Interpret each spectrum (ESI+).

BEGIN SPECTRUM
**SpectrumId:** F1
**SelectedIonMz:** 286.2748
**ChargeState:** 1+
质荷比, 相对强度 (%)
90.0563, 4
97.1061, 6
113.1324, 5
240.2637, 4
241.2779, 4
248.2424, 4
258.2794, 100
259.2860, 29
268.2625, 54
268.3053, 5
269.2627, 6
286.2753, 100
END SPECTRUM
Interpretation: Ion formula C17H36NO2+; adduct and structure open. Estimated probability 0.99. RT 400 s.
Peak assignments: 113.1324 = C8H17+ | 258.2794 = C16H36NO+ (loss of CO) | 268.2625 = C17H34NO+ (loss of H2O) | 286.2753 = precursor

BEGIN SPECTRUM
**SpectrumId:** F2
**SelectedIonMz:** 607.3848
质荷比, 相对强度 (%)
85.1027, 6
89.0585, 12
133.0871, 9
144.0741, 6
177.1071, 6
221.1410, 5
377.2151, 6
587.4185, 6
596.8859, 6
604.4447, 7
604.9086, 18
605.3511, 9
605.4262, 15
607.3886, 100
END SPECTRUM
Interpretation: Not annotated. RT 401 s.

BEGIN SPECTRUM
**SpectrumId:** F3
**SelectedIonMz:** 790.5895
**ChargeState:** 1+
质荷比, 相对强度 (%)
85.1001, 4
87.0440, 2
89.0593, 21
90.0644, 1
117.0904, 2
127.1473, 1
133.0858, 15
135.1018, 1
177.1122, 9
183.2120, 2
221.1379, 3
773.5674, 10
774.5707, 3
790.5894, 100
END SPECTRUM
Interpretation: Ion C39H84NO14+, likely [M+NH4]+ of C39H80O14; structure open. Class: Organooxygen compounds. Estimated probability 0.90. RT 409 s.
Chance of each structure for C39H80O14 [M+NH4]+: 37% CCCCCCCCCCCCCOCCOCCOCCOCCOCCOCCOCCOCCOCCOCCOCCOCCOCCO | 6% CC(C)CCCCCCCCCCOCCOCCOCCOCCOCCOCCOCCOCCOCCOCCOCCOCCOCCO | 57% something else
Peak assignments: 87.0440 = C4H7O2+ | 89.0593 = C4H9O2+ | 117.0904 = C6H13O2+ | 127.1473 = C9H19+ | 133.0858 = C6H13O3+ | 135.1018 = C6H15O3+ | 177.1122 = C8H17O4+ | 221.1379 = C10H21O5+ | 790.5894 = precursor

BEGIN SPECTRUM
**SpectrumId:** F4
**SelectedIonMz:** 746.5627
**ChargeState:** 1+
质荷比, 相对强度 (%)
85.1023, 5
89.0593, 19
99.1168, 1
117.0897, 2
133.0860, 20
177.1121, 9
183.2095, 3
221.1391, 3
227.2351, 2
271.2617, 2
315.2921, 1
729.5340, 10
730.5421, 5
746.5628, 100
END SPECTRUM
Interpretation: Ion C37H80NO13+, likely [M+NH4]+ of C37H76O13; structure open. Class: Organooxygen compounds. Estimated probability 0.96. RT 409 s.
Chance of each structure for C37H76O13 [M+NH4]+: 34% CCCCCCCCCCCCCOCCOCCOCCOCCOCCOCCOCCOCCOCCOCCOCCOCCO | 6% CC(C)CCCCCCCCCCOCCOCCOCCOCCOCCOCCOCCOCCOCCOCCOCCOCCO | 60% something else
Peak assignments: 89.0593 = C4H9O2+ | 99.1168 = C7H15+ | 133.0860 = C6H13O3+ | 177.1121 = C8H17O4+ | 221.1391 = C10H21O5+ | 729.5340 = C37H77O13+ (loss of NH3) | 746.5628 = precursor

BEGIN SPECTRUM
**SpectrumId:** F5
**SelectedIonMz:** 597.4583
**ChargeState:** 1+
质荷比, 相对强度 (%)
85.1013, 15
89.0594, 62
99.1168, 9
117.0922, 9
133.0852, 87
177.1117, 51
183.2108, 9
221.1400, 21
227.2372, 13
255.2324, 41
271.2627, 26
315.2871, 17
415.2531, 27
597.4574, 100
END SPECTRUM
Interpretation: Ion C31H65O10+, likely [M+H]+ of C31H64O10; structure open. Estimated probability 0.90. RT 413 s.
Chance of each structure for C31H64O10 [M+H]+: 32% CCCCCCCCCCCCCOCCOCCOCCOCCOCCOCCOCCOCCOCCO | 5% CC(C)CCCCCCCCCCOCCOCCOCCOCCOCCOCCOCCOCCOCCO | 4% CCCCCCCCCCC(C)COCCOCCOCCOCCOCCOCCOCCOCCOCCO | 59% something else
Peak assignments: 85.1013 = C6H13+ | 89.0594 = C4H9O2+ | 99.1168 = C7H15+ | 133.0852 = C6H13O3+ | 177.1117 = C8H17O4+ | 183.2108 = C13H27+ | 227.2372 = C15H31O+ | 255.2324 = C16H31O2+ | 271.2627 = C17H35O2+ | 415.2531 = C18H39O10+ | 597.4574 = precursor

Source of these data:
Organism: Homo sapiens
Instrument: maXis
Preparation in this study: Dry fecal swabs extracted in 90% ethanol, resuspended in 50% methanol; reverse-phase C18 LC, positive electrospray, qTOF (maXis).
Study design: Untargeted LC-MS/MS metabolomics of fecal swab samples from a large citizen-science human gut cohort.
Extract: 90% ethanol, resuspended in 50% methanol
Clinical group: unhealthy (not otherwise specified)
Material: feces
Dataset: AmericanGut3K dataset
MassIVE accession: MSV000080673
